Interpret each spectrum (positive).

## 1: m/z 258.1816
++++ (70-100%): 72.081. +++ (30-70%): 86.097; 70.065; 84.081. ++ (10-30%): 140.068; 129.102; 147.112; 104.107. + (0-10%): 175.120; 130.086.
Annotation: The ion is C12H24N3O3+. Another ion of the same compound would help confirm this. Elutes at 70 s.
Peak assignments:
70.065 C4H8N+
72.081 C4H10N+
84.081 C5H10N+
86.097 C5H12N+
104.107 C5H14NO+
129.102 C6H13N2O+
130.086 C6H12NO2+
147.112 C6H15N2O2+

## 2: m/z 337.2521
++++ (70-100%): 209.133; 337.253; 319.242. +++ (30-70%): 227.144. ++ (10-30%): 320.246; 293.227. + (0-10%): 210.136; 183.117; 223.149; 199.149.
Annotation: Tentative composition C24H33O+. Elutes at 297 s.
Peak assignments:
183.117 C14H15+
199.149 C15H19+
209.133 C16H17+
223.149 C17H19+
227.144 C16H19O+
293.227 C22H29+ (C2H4O lost)
319.242 C24H31+ (H2O lost)
337.253 C24H33O+ precursor

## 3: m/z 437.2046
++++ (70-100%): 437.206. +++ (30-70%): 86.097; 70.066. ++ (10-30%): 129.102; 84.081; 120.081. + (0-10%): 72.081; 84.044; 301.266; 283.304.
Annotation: Likely formula C23H30N2O5 ([M+Na]+, ion C23H30N2NaO5+). Likely class: Phenols. Another ion of the same compound would help confirm this. Elutes at 198 s.
Peak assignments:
70.066 C4H8N+
72.081 C4H10N+
84.044 C4H6NO+
84.081 C5H10N+
86.097 C5H12N+
120.081 C8H10N+
129.102 C6H13N2O+
437.206 C23H30N2NaO5+ precursor

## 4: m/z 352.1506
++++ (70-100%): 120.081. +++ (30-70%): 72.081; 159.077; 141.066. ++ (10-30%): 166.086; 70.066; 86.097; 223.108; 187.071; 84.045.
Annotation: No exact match. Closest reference: Glu-Val-Phe, CC(C)C(NC(=O)C(N)CCC(=O)O)C(=O)NC(Cc1ccccc1)C(=O)O ([M+H]+ 394.1973), shifted by -42.0470 (-C3H6). (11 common, 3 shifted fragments) That gives C16H21N3O6 ([M+H]+). The link is tentative. Elutes at 75 s.
Peak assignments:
70.066 C4H8N+
72.081 C4H10N+
84.045 C4H6NO+
86.097 C5H12N+
120.081 C8H10N+
141.066 C6H9N2O2+
159.077 C6H11N2O3+
166.086 C9H12NO2+
187.071 C7H11N2O4+
223.108 C11H15N2O3+

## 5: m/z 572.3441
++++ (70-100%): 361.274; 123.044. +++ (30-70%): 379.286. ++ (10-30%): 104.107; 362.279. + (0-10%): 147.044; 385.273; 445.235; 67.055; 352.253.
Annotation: Likely formula C29H46O10 ([M+NH4]+, ion C29H50NO10+). Elutes at 354 s.
Peak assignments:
67.055 C5H7+
123.044 C7H7O2+
147.044 C9H7O2+
361.274 C23H37O3+
379.286 C23H39O4+

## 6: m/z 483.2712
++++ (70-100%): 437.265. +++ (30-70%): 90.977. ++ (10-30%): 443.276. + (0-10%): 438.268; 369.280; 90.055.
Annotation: No confident match or formula. Elutes at 339 s.

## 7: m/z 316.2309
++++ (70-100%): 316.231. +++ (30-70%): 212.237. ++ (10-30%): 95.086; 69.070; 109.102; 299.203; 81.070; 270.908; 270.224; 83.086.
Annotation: Likely formula C17H33NO2S ([M+H]+, ion C17H34NO2S+). Likely class: Carboxylic acids and derivatives. Elutes at 381 s.
Peak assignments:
69.070 C5H9+
81.070 C6H9+
83.086 C6H11+
95.086 C7H11+
109.102 C8H13+
212.237 C14H30N+
270.224 C16H32NS+ (CH2O2 lost)
299.203 C17H31O2S+ (NH3 lost)
316.231 C17H34NO2S+ precursor
Chance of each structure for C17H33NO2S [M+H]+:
2-tridecyl-1,3-thiazolidine-4-carboxylic acid, CCCCCCCCCCCCCC1NC(C(=O)O)CS1 42%
other 58%

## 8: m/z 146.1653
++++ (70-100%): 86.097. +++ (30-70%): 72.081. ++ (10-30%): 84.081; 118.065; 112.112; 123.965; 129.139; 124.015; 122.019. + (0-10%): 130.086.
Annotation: Likely formula C7H19N3 ([M+H]+, ion C7H20N3+). Likely class: Organonitrogen compounds. Elutes at 61 s.
Peak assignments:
72.081 C4H10N+ (C3H10N2 lost)
86.097 C5H12N+ (C2H8N2 lost)
129.139 C7H17N2+ (NH3 lost)

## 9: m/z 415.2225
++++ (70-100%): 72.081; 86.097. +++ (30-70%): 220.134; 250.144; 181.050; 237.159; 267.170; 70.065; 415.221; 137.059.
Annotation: Likely formula C23H30N2O5 ([M+H]+, ion C23H31N2O5+). Likely class: Phenols. Elutes at 198 s.
Peak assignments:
70.065 C4H8N+
72.081 C4H10N+
86.097 C5H12N+
137.059 C8H9O2+
181.050 C9H9O4+
220.134 C13H18NO2+
237.159 C13H21N2O2+
250.144 C14H20NO3+
267.170 C14H23N2O3+
415.221 C23H31N2O5+ precursor
Chance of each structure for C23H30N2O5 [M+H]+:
COc1cc(CCC(=O)NCCCCNC(=O)CCc2ccc(O)cc2)ccc1O (in silico) 21%
other 79%

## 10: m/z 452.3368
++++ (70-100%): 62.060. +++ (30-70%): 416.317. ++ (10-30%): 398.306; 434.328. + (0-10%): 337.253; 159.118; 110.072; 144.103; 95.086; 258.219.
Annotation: Level 3: related to the [M+H]+ ion of Val-gMCA, CC(C)C(NC(=O)CCC(C)C1CCC2C3C(O)C(O)C4CC(O)CCC4(C)C3CCC12C)C(=O)O, with -C3H4O (-56.0262 Da). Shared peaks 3, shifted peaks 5. Likely C26H45NO5, observed as [M+H]+. The scaffold is a hypothesis. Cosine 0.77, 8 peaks. Elutes at 243 s.
Peak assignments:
62.060 C2H8NO+
95.086 C7H11+
144.103 C7H14NO2+
159.118 C12H15+
337.253 C24H33O+
398.306 C26H40NO2+ (3 H2O lost)
416.317 C26H42NO3+ (2 H2O lost)
434.328 C26H44NO4+ (H2O lost)

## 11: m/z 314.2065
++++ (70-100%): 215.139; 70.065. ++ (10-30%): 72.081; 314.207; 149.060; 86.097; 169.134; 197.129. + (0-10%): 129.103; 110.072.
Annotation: Likely formula C15H27N3O4 ([M+H]+, ion C15H28N3O4+). Elutes at 69 s.
Peak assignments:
70.065 C4H8N+
72.081 C4H10N+
86.097 C5H12N+
110.072 C5H8N3+
129.103 C6H13N2O+
149.060 C9H9O2+
169.134 C9H17N2O+
197.129 C10H17N2O2+
215.139 C10H19N2O3+ (C5H9NO lost)
314.207 C15H28N3O4+ precursor
Chance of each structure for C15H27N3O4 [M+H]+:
Val-Pro-Val, CC(C)C(N)C(=O)N1CCCC1C(=O)NC(C(=O)O)C(C)C 22%
Pro-Val-Val, CC(C)C(NC(=O)C(NC(=O)C1CCCN1)C(C)C)C(=O)O 8%
Val-Val-Pro, CC(C)C(N)C(=O)NC(C(=O)N1CCCC1C(=O)O)C(C)C 6%
other 64%

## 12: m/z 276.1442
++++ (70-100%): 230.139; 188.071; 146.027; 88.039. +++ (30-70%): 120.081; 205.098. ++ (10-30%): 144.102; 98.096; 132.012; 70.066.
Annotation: Likely formula C12H21NO6 ([M+H]+, ion C12H22NO6+). Likely class: Carboxylic acids and derivatives. Elutes at 93 s.
Peak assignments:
70.066 C4H8N+
88.039 C3H6NO2+
98.096 C6H12N+
120.081 C8H10N+
144.102 C7H14NO2+
188.071 C11H10NO2+ (CH12O4 lost)
230.139 C11H20NO4+ (CH2O2 lost)

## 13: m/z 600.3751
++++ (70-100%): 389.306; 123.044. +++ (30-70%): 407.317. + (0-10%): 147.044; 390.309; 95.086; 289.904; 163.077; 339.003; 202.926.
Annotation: Likely formula C31H50O10 ([M+NH4]+, ion C31H54NO10+). Elutes at 386 s.
Peak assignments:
95.086 C7H11+
123.044 C7H7O2+
147.044 C9H7O2+
389.306 C25H41O3+
407.317 C25H43O4+

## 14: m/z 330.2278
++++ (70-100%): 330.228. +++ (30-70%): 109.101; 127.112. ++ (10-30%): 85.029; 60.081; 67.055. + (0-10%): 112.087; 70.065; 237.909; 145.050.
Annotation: Fragments are those of a acylcarnitine. Mass fits CAR 10:1;O, C17H31NO5, as [M+H]+. Elutes at 210 s.
Peak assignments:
60.081 C3H10N+
67.055 C5H7+
70.065 C4H8N+
85.029 C4H5O2+
109.101 C8H13+
127.112 C8H15O+
145.050 C6H9O4+
330.228 C17H32NO5+ precursor

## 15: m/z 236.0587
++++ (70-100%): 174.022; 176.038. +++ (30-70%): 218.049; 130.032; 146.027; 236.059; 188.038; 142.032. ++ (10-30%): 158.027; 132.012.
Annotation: The ion is C8H14NO5S+. Elutes at 23 s.
Peak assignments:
130.032 C5H8NOS+
132.012 C4H6NO2S+
142.032 C6H8NOS+ (C2H6O4 lost)
146.027 C5H8NO2S+ (C3H6O3 lost)
158.027 C6H8NO2S+ (C2H6O3 lost)
174.022 C6H8NO3S+ (C2H6O2 lost)
176.038 C6H10NO3S+ (C2H4O2 lost)
188.038 C7H10NO3S+ (CH4O2 lost)
218.049 C8H12NO4S+ (H2O lost)
236.059 C8H14NO5S+ precursor

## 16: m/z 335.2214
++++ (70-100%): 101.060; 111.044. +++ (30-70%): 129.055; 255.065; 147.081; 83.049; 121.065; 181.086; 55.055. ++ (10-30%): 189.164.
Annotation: The ion is C20H31O4+. Elutes at 235 s.
Peak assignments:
55.055 C4H7+
83.049 C5H7O+
101.060 C5H9O2+
111.044 C6H7O2+
121.065 C8H9O+
129.055 C6H9O3+
147.081 C10H11O+
181.086 C10H13O3+
189.164 C14H21+

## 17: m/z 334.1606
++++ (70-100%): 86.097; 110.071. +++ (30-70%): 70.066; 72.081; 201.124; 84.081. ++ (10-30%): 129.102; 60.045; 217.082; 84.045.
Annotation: Likely formula C13H23N3O7 ([M+H]+, ion C13H24N3O7+). Elutes at 26 s.
Peak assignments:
60.045 C2H6NO+
70.066 C4H8N+
72.081 C4H10N+
84.045 C4H6NO+
84.081 C5H10N+
86.097 C5H12N+
110.071 C5H8N3+
129.102 C6H13N2O+
201.124 C9H17N2O3+
217.082 C8H13N2O5+

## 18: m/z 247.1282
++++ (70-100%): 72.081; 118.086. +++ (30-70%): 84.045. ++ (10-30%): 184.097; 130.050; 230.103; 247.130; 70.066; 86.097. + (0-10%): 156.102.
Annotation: The ion is C10H19N2O5+. Likely class: Carboxylic acids and derivatives. Elutes at 25 s.
Peak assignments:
70.066 C4H8N+
72.081 C4H10N+
84.045 C4H6NO+
86.097 C5H12N+
118.086 C5H12NO2+
130.050 C5H8NO3+
156.102 C8H14NO2+ (C2H5NO3 lost)
184.097 C9H14NO3+ (CH5NO2 lost)
230.103 C10H16NO5+ (NH3 lost)
247.130 C10H19N2O5+ precursor

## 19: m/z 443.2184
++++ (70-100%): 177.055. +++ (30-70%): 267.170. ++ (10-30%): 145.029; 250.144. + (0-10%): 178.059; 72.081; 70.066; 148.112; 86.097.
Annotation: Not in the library, but it fragments like Diferuloyl putrescine (COc1cc(C=CC(=O)NCCCCNC(=O)C=Cc2ccc(O)c(OC)c2)ccc1O) offset by +2.0157 = +H2. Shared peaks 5, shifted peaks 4. So [M+H]+ of C24H30N2O6. Probably two more hydrogens (a reduced form); the site is not known. Treat the relationship as a lead only. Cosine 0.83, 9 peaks. Elutes at 214 s.
Peak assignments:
145.029 C9H5O2+
177.055 C10H9O3+
250.144 C14H20NO3+
267.170 C14H23N2O3+

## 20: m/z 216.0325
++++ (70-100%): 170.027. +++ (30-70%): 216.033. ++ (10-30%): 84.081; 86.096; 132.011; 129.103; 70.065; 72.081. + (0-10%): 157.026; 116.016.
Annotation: Tentative composition C8H10NO4S+. Elutes at 54 s.
Peak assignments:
70.065 C4H8N+
84.081 C5H10N+
116.016 C4H6NOS+
132.011 C4H6NO2S+ (C4H4O2 lost)
170.027 C7H8NO2S+ (CH2O2 lost)
216.033 C8H10NO4S+ precursor
Chance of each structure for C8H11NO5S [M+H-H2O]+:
O=C(O)CCC(=O)N1CSCC1C(=O)O 30%
other 70%

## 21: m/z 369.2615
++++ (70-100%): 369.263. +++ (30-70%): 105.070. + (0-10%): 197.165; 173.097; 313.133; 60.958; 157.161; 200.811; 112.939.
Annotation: Likely formula C19H38O5 ([M+Na]+, ion C19H38NaO5+). Likely class: Fatty Acyls. Another ion of the same compound would help confirm this. Elutes at 303 s.
Peak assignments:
105.070 C8H9+
369.263 C19H38NaO5+ precursor

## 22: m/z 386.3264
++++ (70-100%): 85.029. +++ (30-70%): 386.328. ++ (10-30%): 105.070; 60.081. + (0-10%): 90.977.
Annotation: The ion is C22H44NO4+. Likely class: Fatty Acyls. Elutes at 380 s.
Peak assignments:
60.081 C3H10N+
85.029 C4H5O2+
105.070 C8H9+
386.328 C22H44NO4+ precursor

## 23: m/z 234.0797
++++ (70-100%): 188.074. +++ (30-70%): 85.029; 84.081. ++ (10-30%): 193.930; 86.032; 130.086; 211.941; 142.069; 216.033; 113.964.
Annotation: Likely formula C9H15NO4S ([M+H]+, ion C9H16NO4S+). Likely class: Carboxylic acids and derivatives. Elutes at 46 s.
Peak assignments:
84.081 C5H10N+
85.029 C4H5O2+
113.964 C3NO2S+
130.086 C6H12NO2+
142.069 C7H12NS+ (C2H4O4 lost)
188.074 C8H14NO2S+ (CH2O2 lost)
Chance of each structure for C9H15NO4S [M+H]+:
CC(C)CC1(C(=O)O)NC(C(=O)O)CS1 (in silico) 18%
other 82%

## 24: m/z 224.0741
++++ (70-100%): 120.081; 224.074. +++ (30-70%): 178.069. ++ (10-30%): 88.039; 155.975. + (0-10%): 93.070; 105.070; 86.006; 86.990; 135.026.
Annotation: Likely formula C11H13NO2S ([M+H]+, ion C11H14NO2S+). Likely class: Carboxylic acids and derivatives. Elutes at 167 s.
Peak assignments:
86.006 C3H4NS+
86.990 C3H3OS+
88.039 C3H6NO2+
93.070 C7H9+
105.070 C8H9+
120.081 C8H10N+
135.026 C8H7S+ (C3H7NO2 lost)
178.069 C10H12NS+ (CH2O2 lost)
224.074 C11H14NO2S+ precursor
Chance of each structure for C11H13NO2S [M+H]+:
2-(4-methylphenyl)-1,3-thiazolidine-4-carboxylic acid, Cc1ccc(C2NC(C(=O)O)CS2)cc1 40%
2-(2-methylphenyl)-1,3-thiazolidine-4-carboxylic acid, Cc1ccccc1C1NC(C(=O)O)CS1 5%
2-(3-methylphenyl)-1,3-thiazolidine-4-carboxylic acid, Cc1cccc(C2NC(C(=O)O)CS2)c1 5%
other 50%

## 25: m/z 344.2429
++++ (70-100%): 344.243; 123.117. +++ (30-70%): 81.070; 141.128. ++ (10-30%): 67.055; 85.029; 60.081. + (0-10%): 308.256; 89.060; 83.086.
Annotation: Likely formula C18H33NO5 ([M+H]+, ion C18H34NO5+). Elutes at 240 s.
Peak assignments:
60.081 C3H10N+
67.055 C5H7+
81.070 C6H9+
83.086 C6H11+
85.029 C4H5O2+
123.117 C9H15+
141.128 C9H17O+
344.243 C18H34NO5+ precursor

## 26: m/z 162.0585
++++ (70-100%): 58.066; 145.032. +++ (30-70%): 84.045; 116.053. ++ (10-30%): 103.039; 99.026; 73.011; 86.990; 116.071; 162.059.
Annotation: Likely formula C6H11NO2S ([M+H]+, ion C6H12NO2S+). Likely class: Carboxylic acids and derivatives. Elutes at 23 s.
Peak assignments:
58.066 C3H8N+
73.011 C3H5S+ (C3H7NO2 lost)
84.045 C4H6NO+ (C2H6OS lost)
86.990 C3H3OS+ (C3H9NO lost)
99.026 C5H7S+ (CH5NO2 lost)
116.053 C5H10NS+ (CH2O2 lost)
116.071 C5H10NO2+ (CH2S lost)
145.032 C6H9O2S+ (NH3 lost)
162.059 C6H12NO2S+ precursor
Chance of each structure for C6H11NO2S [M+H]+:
CC1(C)NC(C(=O)O)CS1 13%
2-ethyl-1,3-thiazolidine-4-carboxylic acid, CCC1NC(C(=O)O)CS1 12%
other 75%

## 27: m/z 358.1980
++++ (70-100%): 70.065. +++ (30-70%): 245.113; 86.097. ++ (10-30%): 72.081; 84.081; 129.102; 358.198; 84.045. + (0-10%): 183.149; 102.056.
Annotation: Likely formula C16H27N3O6 ([M+H]+, ion C16H28N3O6+). Elutes at 47 s.
Peak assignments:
70.065 C4H8N+
72.081 C4H10N+
84.045 C4H6NO+
84.081 C5H10N+
86.097 C5H12N+
102.056 C4H8NO2+
129.102 C6H13N2O+
183.149 C10H19N2O+
245.113 C10H17N2O5+
358.198 C16H28N3O6+ precursor

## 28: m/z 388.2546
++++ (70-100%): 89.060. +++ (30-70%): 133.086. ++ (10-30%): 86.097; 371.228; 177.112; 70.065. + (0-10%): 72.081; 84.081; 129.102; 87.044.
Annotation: The ion is C16H38NO9+. Likely class: Organooxygen compounds. Elutes at 148 s.
Peak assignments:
87.044 C4H7O2+
89.060 C4H9O2+
133.086 C6H13O3+
177.112 C8H17O4+
371.228 C16H35O9+ (NH3 lost)
